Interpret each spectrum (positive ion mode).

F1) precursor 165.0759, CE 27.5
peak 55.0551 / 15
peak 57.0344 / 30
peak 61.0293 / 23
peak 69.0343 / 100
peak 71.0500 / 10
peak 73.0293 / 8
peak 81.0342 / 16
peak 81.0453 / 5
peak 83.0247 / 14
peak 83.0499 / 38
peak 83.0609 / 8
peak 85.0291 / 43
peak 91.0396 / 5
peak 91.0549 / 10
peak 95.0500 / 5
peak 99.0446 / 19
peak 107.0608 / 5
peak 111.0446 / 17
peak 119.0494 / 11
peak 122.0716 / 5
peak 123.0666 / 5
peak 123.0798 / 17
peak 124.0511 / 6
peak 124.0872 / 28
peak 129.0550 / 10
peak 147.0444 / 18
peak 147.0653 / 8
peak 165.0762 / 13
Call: Likely formula C6H12O5 ([M+H]+, ion C6H13O5+).
Fragment ions: 55.0551 = C4H7+; 57.0344 = C3H5O+; 61.0293 = C2H5O2+; 69.0343 = C4H5O+ loss of C2H8O4; 71.0500 = C4H7O+ loss of C2H6O4; 73.0293 = C3H5O2+ loss of C3H8O3; 81.0342 = C5H5O+ loss of CH8O4; 83.0499 = C5H7O+ loss of CH6O4; 85.0291 = C4H5O2+ loss of C2H8O3; 91.0396 = C3H7O3+ loss of C3H6O2; 99.0446 = C5H7O2+ loss of CH6O3; 111.0446 = C6H7O2+ loss of 3 H2O; 129.0550 = C6H9O3+ loss of 2 H2O; 147.0653 = C6H11O4+ loss of H2O; 165.0762 = C6H13O5+ (precursor)

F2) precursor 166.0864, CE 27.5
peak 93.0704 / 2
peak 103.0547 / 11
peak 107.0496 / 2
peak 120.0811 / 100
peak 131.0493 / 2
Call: Neutral formula C9H11NO2 ([M+H]+); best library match Phenylalanine, SMILES NC(Cc1ccccc1)C(=O)O. No standard was run, so an isomer is possible. Compound class: Organic acids and derivatives > Carboxylic acids and derivatives.
Fragment ions: 93.0704 = C7H9+ loss of C2H3NO2; 103.0547 = C8H7+ loss of CH5NO2; 107.0496 = C7H7O+ loss of C2H5NO; 120.0811 = C8H10N+ loss of CH2O2; 131.0493 = C9H7O+ loss of H2O + NH3

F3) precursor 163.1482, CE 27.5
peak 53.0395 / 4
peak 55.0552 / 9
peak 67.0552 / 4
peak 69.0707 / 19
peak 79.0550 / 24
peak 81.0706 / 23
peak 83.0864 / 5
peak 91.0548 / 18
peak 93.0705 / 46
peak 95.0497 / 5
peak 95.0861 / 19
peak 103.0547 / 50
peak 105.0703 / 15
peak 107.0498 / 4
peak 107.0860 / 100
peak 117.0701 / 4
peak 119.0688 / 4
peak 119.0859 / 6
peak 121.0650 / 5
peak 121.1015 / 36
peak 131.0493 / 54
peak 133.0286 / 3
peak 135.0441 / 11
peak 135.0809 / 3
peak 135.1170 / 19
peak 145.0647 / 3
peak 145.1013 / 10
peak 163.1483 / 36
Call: The ion is C12H19+.
Fragment ions: 55.0552 = C4H7+; 67.0552 = C5H7+ loss of C7H12; 69.0707 = C5H9+ loss of C7H10; 79.0550 = C6H7+ loss of C6H12; 81.0706 = C6H9+ loss of C6H10; 83.0864 = C6H11+ loss of C6H8; 91.0548 = C7H7+ loss of C5H12; 93.0705 = C7H9+ loss of C5H10; 95.0861 = C7H11+ loss of C5H8; 105.0703 = C8H9+ loss of C4H10; 107.0860 = C8H11+ loss of C4H8; 119.0859 = C9H11+ loss of C3H8; 121.1015 = C9H13+ loss of C3H6; 135.1170 = C10H15+ loss of C2H4; 163.1483 = C12H19+ (precursor)

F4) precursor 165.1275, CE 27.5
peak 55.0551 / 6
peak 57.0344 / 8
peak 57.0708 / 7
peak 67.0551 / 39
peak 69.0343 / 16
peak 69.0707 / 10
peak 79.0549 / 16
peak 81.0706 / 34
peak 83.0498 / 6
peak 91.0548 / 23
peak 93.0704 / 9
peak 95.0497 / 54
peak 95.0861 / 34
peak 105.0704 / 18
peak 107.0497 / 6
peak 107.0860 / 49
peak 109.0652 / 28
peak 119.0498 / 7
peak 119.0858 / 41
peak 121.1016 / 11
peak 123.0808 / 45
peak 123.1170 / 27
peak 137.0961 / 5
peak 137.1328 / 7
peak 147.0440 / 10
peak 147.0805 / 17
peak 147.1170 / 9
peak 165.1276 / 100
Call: The ion is C11H17O+.
Fragment ions: 55.0551 = C4H7+; 57.0344 = C3H5O+; 57.0708 = C4H9+; 67.0551 = C5H7+ loss of C6H10O; 69.0343 = C4H5O+ loss of C7H12; 69.0707 = C5H9+ loss of C6H8O; 79.0549 = C6H7+ loss of C5H10O; 81.0706 = C6H9+ loss of C5H8O; 83.0498 = C5H7O+ loss of C6H10; 91.0548 = C7H7+ loss of C4H10O; 93.0704 = C7H9+ loss of C4H8O; 95.0497 = C6H7O+ loss of C5H10; 95.0861 = C7H11+ loss of C4H6O; 105.0704 = C8H9+ loss of C3H8O; 107.0497 = C7H7O+ loss of C4H10; 107.0860 = C8H11+ loss of C3H6O; 109.0652 = C7H9O+ loss of C4H8; 119.0858 = C9H11+ loss of C2H6O; 121.1016 = C9H13+ loss of C2H4O; 123.0808 = C8H11O+ loss of C3H6; 123.1170 = C9H15+ loss of C2H2O; 137.0961 = C9H13O+ loss of C2H4; 137.1328 = C10H17+ loss of CO; 147.1170 = C11H15+ loss of H2O; 165.1276 = C11H17O+ (precursor)

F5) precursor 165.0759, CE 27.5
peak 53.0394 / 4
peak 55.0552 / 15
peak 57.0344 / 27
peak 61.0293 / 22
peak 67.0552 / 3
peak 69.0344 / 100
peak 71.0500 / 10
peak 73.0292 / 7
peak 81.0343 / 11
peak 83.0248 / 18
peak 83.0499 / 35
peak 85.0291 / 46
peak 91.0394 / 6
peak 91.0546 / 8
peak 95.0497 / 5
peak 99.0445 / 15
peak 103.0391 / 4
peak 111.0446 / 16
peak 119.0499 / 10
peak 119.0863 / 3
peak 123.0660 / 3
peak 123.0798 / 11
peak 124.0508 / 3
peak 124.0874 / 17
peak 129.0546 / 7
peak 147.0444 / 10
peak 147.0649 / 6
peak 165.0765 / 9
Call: Likely formula C6H12O5 ([M+H]+, ion C6H13O5+).
Fragment ions: 53.0394 = C4H5+; 55.0552 = C4H7+; 57.0344 = C3H5O+; 61.0293 = C2H5O2+; 69.0344 = C4H5O+ loss of C2H8O4; 71.0500 = C4H7O+ loss of C2H6O4; 73.0292 = C3H5O2+ loss of C3H8O3; 81.0343 = C5H5O+ loss of CH8O4; 83.0499 = C5H7O+ loss of CH6O4; 85.0291 = C4H5O2+ loss of C2H8O3; 91.0394 = C3H7O3+ loss of C3H6O2; 99.0445 = C5H7O2+ loss of CH6O3; 111.0446 = C6H7O2+ loss of 3 H2O; 129.0546 = C6H9O3+ loss of 2 H2O; 147.0649 = C6H11O4+ loss of H2O; 165.0765 = C6H13O5+ (precursor)

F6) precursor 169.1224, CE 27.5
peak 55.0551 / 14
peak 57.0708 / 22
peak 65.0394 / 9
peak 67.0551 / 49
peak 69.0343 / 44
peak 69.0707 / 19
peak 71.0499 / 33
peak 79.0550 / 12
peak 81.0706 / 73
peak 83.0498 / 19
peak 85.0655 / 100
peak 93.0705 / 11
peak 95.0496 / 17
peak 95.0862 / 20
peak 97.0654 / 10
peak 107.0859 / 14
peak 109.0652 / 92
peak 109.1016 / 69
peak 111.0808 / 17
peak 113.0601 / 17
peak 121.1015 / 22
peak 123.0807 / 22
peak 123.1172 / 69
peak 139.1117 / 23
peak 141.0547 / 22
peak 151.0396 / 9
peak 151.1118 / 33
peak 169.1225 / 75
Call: The ion is C10H17O2+.
Fragment ions: 55.0551 = C4H7+; 57.0708 = C4H9+; 65.0394 = C5H5+; 67.0551 = C5H7+; 69.0343 = C4H5O+; 69.0707 = C5H9+; 71.0499 = C4H7O+ loss of C6H10O; 79.0550 = C6H7+ loss of C4H10O2; 81.0706 = C6H9+ loss of C4H8O2; 83.0498 = C5H7O+ loss of C5H10O; 85.0655 = C5H9O+ loss of C5H8O; 93.0705 = C7H9+ loss of C3H8O2; 95.0496 = C6H7O+ loss of C4H10O; 95.0862 = C7H11+ loss of C3H6O2; 97.0654 = C6H9O+ loss of C4H8O; 107.0859 = C8H11+ loss of C2H6O2; 109.0652 = C7H9O+ loss of C3H8O; 109.1016 = C8H13+ loss of C2H4O2; 111.0808 = C7H11O+ loss of C3H6O; 113.0601 = C6H9O2+ loss of C4H8; 121.1015 = C9H13+ loss of CH4O2; 123.0807 = C8H11O+ loss of C2H6O; 123.1172 = C9H15+ loss of CH2O2; 139.1117 = C9H15O+ loss of CH2O; 151.1118 = C10H15O+ loss of H2O; 169.1225 = C10H17O2+ (precursor)

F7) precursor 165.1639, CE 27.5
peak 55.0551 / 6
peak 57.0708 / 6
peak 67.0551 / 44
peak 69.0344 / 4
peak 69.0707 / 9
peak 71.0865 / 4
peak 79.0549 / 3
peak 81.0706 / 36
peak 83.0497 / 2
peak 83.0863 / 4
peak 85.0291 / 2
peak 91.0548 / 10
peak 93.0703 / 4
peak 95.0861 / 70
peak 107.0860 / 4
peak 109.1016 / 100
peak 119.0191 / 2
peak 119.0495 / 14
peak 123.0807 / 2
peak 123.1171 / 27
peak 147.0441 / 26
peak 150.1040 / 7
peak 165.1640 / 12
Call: The ion is C12H21+.
Possible structures for C12H22O [M+H-H2O]+ (probability): 6% Geosmin, CC1CCCC2(C)CCCCC12O; 6% dodeca-3,5-dien-2-ol, CCCCCCC=CC=CC(C)O; 3% CCC=CC=CC(O)CCCCC (in silico); 85% something else
Fragment ions: 55.0551 = C4H7+; 57.0708 = C4H9+; 67.0551 = C5H7+ loss of C7H14; 69.0707 = C5H9+ loss of C7H12; 81.0706 = C6H9+ loss of C6H12; 83.0863 = C6H11+ loss of C6H10; 95.0861 = C7H11+ loss of C5H10; 109.1016 = C8H13+ loss of C4H8; 123.1171 = C9H15+ loss of C3H6; 165.1640 = C12H21+ (precursor)

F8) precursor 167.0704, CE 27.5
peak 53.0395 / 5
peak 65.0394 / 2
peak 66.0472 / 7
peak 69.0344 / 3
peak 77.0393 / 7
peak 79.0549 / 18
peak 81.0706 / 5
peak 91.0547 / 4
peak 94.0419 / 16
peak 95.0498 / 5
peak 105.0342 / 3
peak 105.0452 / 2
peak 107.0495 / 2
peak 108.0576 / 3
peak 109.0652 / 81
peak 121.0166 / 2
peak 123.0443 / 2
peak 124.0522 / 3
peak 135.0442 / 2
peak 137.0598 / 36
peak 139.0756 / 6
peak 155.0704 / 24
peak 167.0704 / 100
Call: Level 3: related to the [M+H]+ ion of 5,7-Dimethoxyphthalide, COc1cc2c(c(OC)c1)C(=O)OC2, with -CO (-27.9949 Da). So [M+H]+ of C9H10O3. The link is tentative.
Fragment ions: 53.0395 = C4H5+; 65.0394 = C5H5+; 69.0344 = C4H5O+ loss of C5H6O2; 77.0393 = C6H5+ loss of C3H6O3; 79.0549 = C6H7+ loss of C3H4O3; 81.0706 = C6H9+ loss of C3H2O3; 91.0547 = C7H7+ loss of C2H4O3; 94.0419 = C6H6O+•; 95.0498 = C6H7O+ loss of C3H4O2; 105.0342 = C7H5O+ loss of C2H6O2; 107.0495 = C7H7O+ loss of C2H4O2; 109.0652 = C7H9O+ loss of C2H2O2; 123.0443 = C7H7O2+ loss of C2H4O; 135.0442 = C8H7O2+ loss of CH4O; 137.0598 = C8H9O2+ loss of CH2O; 139.0756 = C8H11O2+ loss of CO; 167.0704 = C9H11O3+ (precursor)

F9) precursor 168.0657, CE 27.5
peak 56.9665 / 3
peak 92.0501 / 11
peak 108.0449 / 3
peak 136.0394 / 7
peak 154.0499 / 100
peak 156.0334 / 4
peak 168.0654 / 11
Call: Likely formula C8H9NO3 ([M+H]+, ion C8H10NO3+).
Fragment ions: 92.0501 = C6H6N+ loss of C2H4O3; 136.0394 = C7H6NO2+ loss of CH4O; 154.0499 = C7H8NO3+ loss of CH2; 168.0654 = C8H10NO3+ (precursor)

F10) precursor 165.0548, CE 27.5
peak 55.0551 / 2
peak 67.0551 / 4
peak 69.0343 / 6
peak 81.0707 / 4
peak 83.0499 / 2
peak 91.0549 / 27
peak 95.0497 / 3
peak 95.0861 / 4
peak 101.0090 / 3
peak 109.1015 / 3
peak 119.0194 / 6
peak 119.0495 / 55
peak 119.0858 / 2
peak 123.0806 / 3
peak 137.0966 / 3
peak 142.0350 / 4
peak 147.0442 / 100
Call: C9H8O3, seen as [M+H]+. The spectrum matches p-coumaric acid, O=C(O)C=Cc1ccc(O)cc1 (MSI level 2). Could also be 3-hydroxycinnamic acid (O=C(O)C=Cc1cccc(O)c1). Belongs to Phenylpropanoids and polyketides > Cinnamic acids and derivatives.
Fragment ions: 91.0549 = C7H7+ loss of C2H2O3; 95.0497 = C6H7O+ loss of C3H2O2; 119.0495 = C8H7O+ loss of CH2O2; 147.0442 = C9H7O2+ loss of H2O

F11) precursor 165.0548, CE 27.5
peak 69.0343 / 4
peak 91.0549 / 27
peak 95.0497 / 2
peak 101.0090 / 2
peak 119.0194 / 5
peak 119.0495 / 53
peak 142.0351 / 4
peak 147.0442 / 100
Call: [M+H]+ of p-coumaric acid (C9H8O3); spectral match. O=C(O)C=Cc1ccc(O)cc1 Could also be 3-hydroxycinnamic acid (O=C(O)C=Cc1cccc(O)c1).
Fragment ions: 91.0549 = C7H7+ loss of C2H2O3; 95.0497 = C6H7O+ loss of C3H2O2; 119.0495 = C8H7O+ loss of CH2O2; 147.0442 = C9H7O2+ loss of H2O

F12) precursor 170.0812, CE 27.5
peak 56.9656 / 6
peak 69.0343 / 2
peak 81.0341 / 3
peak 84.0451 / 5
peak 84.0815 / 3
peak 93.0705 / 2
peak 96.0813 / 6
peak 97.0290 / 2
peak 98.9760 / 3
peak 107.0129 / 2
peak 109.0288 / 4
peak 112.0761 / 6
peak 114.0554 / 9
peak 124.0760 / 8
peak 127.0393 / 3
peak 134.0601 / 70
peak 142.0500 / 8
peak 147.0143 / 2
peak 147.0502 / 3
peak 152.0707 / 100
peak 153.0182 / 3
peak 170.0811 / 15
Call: C8H11NO3, [M+H]+: pyridoxine or an isomer (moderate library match). Cc1ncc(CO)c(CO)c1O. Class: Organoheterocyclic compounds > Pyridines and derivatives.
Fragment ions: 96.0813 = C6H10N+ loss of C2H2O3; 124.0760 = C7H10NO+ loss of CH2O2; 134.0601 = C8H8NO+ loss of 2 H2O; 152.0707 = C8H10NO2+ loss of H2O; 170.0811 = C8H12NO3+ (precursor)

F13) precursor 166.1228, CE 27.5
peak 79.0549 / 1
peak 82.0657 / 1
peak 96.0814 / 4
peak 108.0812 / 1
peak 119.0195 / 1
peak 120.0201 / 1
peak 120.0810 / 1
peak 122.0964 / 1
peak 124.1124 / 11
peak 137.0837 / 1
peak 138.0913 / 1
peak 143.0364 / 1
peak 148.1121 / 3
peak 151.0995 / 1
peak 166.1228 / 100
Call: The ion is C10H16NO+.
Fragment ions: 79.0549 = C6H7+ loss of C4H9NO; 82.0657 = C5H8N+ loss of C5H8O; 96.0814 = C6H10N+ loss of C4H6O; 108.0812 = C7H10N+ loss of C3H6O; 120.0810 = C8H10N+ loss of C2H6O; 122.0964 = C8H12N+ loss of C2H4O; 124.1124 = C8H14N+ loss of C2H2O; 138.0913 = C8H12NO+ loss of C2H4; 148.1121 = C10H14N+ loss of H2O; 166.1228 = C10H16NO+ (precursor)

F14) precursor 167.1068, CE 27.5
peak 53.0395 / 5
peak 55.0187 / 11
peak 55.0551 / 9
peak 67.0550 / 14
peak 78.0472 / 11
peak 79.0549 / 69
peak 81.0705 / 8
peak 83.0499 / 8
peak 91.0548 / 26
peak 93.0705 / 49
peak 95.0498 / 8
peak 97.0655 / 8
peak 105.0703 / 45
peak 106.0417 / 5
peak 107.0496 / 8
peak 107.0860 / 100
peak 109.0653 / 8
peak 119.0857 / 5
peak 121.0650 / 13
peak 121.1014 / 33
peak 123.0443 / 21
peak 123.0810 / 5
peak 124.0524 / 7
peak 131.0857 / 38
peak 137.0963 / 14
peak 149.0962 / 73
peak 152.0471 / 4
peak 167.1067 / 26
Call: The ion is C10H15O2+.
Fragment ions: 53.0395 = C4H5+; 55.0187 = C3H3O+; 55.0551 = C4H7+; 67.0550 = C5H7+; 78.0472 = C6H6+•; 79.0549 = C6H7+ loss of C4H8O2; 81.0705 = C6H9+ loss of C4H6O2; 83.0499 = C5H7O+ loss of C5H8O; 91.0548 = C7H7+ loss of C3H8O2; 93.0705 = C7H9+ loss of C3H6O2; 95.0498 = C6H7O+ loss of C4H8O; 97.0655 = C6H9O+ loss of C4H6O; 105.0703 = C8H9+ loss of C2H6O2; 107.0496 = C7H7O+ loss of C3H8O; 107.0860 = C8H11+ loss of C2H4O2; 109.0653 = C7H9O+ loss of C3H6O; 119.0857 = C9H11+ loss of CH4O2; 121.0650 = C8H9O+ loss of C2H6O; 121.1014 = C9H13+ loss of CH2O2; 123.0443 = C7H7O2+ loss of C3H8; 123.0810 = C8H11O+ loss of C2H4O; 131.0857 = C10H11+ loss of 2 H2O; 137.0963 = C9H13O+ loss of CH2O; 149.0962 = C10H13O+ loss of H2O; 167.1067 = C10H15O2+ (precursor)

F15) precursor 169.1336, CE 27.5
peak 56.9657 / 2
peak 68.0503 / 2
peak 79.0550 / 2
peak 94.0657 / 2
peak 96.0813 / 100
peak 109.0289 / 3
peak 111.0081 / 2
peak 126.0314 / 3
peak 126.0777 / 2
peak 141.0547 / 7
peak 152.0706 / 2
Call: Likely formula C9H16N2O ([M+H]+, ion C9H17N2O+).
Fragment ions: 96.0813 = C6H10N+ loss of C3H7NO

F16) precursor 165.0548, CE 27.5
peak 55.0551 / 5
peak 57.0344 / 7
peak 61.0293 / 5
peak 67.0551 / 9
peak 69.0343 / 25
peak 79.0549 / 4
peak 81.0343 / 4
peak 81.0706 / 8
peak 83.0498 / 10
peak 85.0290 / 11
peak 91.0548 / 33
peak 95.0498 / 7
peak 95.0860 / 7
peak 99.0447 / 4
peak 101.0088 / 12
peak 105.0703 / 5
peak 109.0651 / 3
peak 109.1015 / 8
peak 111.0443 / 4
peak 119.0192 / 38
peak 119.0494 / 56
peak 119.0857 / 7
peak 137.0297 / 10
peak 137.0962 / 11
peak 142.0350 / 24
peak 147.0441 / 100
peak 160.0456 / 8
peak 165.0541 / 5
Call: The ion is C9H9O3+. Likely class: Cinnamic acids and derivatives.
Fragment ions: 57.0344 = C3H5O+; 61.0293 = C2H5O2+; 67.0551 = C5H7+ loss of C4H2O3; 69.0343 = C4H5O+ loss of C5H4O2; 81.0343 = C5H5O+ loss of C4H4O2; 81.0706 = C6H9+ loss of C3O3; 83.0498 = C5H7O+ loss of C4H2O2; 85.0290 = C4H5O2+ loss of C5H4O; 91.0548 = C7H7+ loss of C2H2O3; 95.0498 = C6H7O+ loss of C3H2O2; 119.0494 = C8H7O+ loss of CH2O2; 147.0441 = C9H7O2+ loss of H2O; 165.0541 = C9H9O3+ (precursor)

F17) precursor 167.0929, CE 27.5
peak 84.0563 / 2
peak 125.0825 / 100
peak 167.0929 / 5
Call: Likely formula C7H10N4O ([M+H]+, ion C7H11N4O+).
Fragment ions: 125.0825 = C5H9N4+ loss of C2H2O; 167.0929 = C7H11N4O+ (precursor)

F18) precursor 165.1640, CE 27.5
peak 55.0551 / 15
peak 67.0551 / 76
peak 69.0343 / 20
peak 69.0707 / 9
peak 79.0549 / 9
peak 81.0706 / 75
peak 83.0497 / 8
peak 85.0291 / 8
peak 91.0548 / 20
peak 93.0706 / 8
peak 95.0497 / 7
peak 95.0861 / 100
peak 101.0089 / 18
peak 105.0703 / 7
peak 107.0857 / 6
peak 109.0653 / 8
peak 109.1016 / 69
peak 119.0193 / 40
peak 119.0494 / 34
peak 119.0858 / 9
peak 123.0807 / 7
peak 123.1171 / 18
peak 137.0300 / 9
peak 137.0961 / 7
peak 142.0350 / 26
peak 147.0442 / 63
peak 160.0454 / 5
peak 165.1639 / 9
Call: The ion is C12H21+.
Fragment ions: 55.0551 = C4H7+; 67.0551 = C5H7+ loss of C7H14; 69.0707 = C5H9+ loss of C7H12; 79.0549 = C6H7+ loss of C6H14; 81.0706 = C6H9+ loss of C6H12; 93.0706 = C7H9+ loss of C5H12; 95.0861 = C7H11+ loss of C5H10; 107.0857 = C8H11+ loss of C4H10; 109.1016 = C8H13+ loss of C4H8; 123.1171 = C9H15+ loss of C3H6; 165.1639 = C12H21+ (precursor)

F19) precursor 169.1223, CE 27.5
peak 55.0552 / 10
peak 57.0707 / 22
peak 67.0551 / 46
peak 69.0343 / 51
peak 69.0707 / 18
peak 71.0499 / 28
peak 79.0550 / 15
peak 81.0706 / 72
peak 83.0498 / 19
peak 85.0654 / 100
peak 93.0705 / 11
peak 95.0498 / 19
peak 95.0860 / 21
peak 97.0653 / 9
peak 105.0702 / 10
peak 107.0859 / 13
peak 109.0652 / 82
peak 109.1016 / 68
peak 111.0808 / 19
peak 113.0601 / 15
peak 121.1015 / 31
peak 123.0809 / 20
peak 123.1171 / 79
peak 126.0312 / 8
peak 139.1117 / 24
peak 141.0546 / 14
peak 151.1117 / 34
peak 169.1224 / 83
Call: The ion is C10H17O2+.
Fragment ions: 55.0552 = C4H7+; 57.0707 = C4H9+; 67.0551 = C5H7+; 69.0343 = C4H5O+; 69.0707 = C5H9+; 71.0499 = C4H7O+ loss of C6H10O; 79.0550 = C6H7+ loss of C4H10O2; 81.0706 = C6H9+ loss of C4H8O2; 83.0498 = C5H7O+ loss of C5H10O; 85.0654 = C5H9O+ loss of C5H8O; 93.0705 = C7H9+ loss of C3H8O2; 95.0498 = C6H7O+ loss of C4H10O; 95.0860 = C7H11+ loss of C3H6O2; 97.0653 = C6H9O+ loss of C4H8O; 105.0702 = C8H9+ loss of C2H8O2; 107.0859 = C8H11+ loss of C2H6O2; 109.0652 = C7H9O+ loss of C3H8O; 109.1016 = C8H13+ loss of C2H4O2; 111.0808 = C7H11O+ loss of C3H6O; 113.0601 = C6H9O2+ loss of C4H8; 121.1015 = C9H13+ loss of CH4O2; 123.0809 = C8H11O+ loss of C2H6O; 123.1171 = C9H15+ loss of CH2O2; 139.1117 = C9H15O+ loss of CH2O; 151.1117 = C10H15O+ loss of H2O; 169.1224 = C10H17O2+ (precursor)

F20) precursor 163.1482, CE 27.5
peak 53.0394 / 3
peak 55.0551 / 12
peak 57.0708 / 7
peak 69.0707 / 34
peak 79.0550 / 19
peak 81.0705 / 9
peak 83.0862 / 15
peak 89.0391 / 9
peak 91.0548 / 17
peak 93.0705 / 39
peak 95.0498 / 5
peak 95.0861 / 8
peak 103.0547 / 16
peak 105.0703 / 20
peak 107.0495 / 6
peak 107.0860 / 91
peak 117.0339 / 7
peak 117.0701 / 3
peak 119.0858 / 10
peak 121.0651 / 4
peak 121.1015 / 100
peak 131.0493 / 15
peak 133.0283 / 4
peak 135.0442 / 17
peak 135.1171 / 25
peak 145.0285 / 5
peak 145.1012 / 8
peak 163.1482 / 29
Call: The ion is C12H19+.
Fragment ions: 55.0551 = C4H7+; 57.0708 = C4H9+; 69.0707 = C5H9+ loss of C7H10; 79.0550 = C6H7+ loss of C6H12; 81.0705 = C6H9+ loss of C6H10; 83.0862 = C6H11+ loss of C6H8; 91.0548 = C7H7+ loss of C5H12; 93.0705 = C7H9+ loss of C5H10; 95.0861 = C7H11+ loss of C5H8; 105.0703 = C8H9+ loss of C4H10; 107.0860 = C8H11+ loss of C4H8; 119.0858 = C9H11+ loss of C3H8; 121.1015 = C9H13+ loss of C3H6; 135.1171 = C10H15+ loss of C2H4; 163.1482 = C12H19+ (precursor)

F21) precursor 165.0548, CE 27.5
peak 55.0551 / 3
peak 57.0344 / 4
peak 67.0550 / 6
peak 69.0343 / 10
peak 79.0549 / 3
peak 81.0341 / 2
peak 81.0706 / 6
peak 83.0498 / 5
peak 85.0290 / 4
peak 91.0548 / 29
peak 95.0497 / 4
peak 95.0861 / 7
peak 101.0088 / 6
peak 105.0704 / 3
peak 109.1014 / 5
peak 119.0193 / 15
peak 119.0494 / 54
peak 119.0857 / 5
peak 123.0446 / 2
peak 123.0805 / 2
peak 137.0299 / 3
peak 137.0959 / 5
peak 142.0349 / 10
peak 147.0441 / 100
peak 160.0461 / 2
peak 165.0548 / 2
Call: The ion is C9H9O3+.
Fragment ions: 67.0550 = C5H7+ loss of C4H2O3; 69.0343 = C4H5O+ loss of C5H4O2; 81.0706 = C6H9+ loss of C3O3; 83.0498 = C5H7O+ loss of C4H2O2; 85.0290 = C4H5O2+ loss of C5H4O; 91.0548 = C7H7+ loss of C2H2O3; 95.0497 = C6H7O+ loss of C3H2O2; 119.0494 = C8H7O+ loss of CH2O2; 147.0441 = C9H7O2+ loss of H2O; 165.0548 = C9H9O3+ (precursor)

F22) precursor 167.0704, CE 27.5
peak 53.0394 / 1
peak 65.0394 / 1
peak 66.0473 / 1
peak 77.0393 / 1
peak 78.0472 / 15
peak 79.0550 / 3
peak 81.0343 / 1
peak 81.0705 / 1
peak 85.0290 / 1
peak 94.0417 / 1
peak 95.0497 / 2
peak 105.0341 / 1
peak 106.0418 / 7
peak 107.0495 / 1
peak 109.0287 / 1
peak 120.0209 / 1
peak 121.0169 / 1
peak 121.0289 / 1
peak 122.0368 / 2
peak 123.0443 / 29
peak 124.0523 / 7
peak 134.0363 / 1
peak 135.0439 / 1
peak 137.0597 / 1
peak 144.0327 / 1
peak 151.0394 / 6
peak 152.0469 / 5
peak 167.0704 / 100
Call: The ion is C9H11O3+.
Possible structures for C9H12O4 [M+H-H2O]+ (probability): 29% COc1cc(CO)cc(OC)c1O; 71% something else
Fragment ions: 53.0394 = C4H5+; 78.0472 = C6H6+•; 79.0550 = C6H7+ loss of C3H4O3; 95.0497 = C6H7O+ loss of C3H4O2; 106.0418 = C7H6O+•; 107.0495 = C7H7O+ loss of C2H4O2; 109.0287 = C6H5O2+ loss of C3H6O; 123.0443 = C7H7O2+ loss of C2H4O; 124.0523 = C7H8O2+•; 137.0597 = C8H9O2+ loss of CH2O; 151.0394 = C8H7O3+ loss of CH4; 152.0469 = C8H8O3+•; 167.0704 = C9H11O3+ (precursor)

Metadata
Study organism: Punica granatum
MS platform: Q Exactive
Title: Reference metabolome of Punica granatum, several tissues, redundant spectra removed
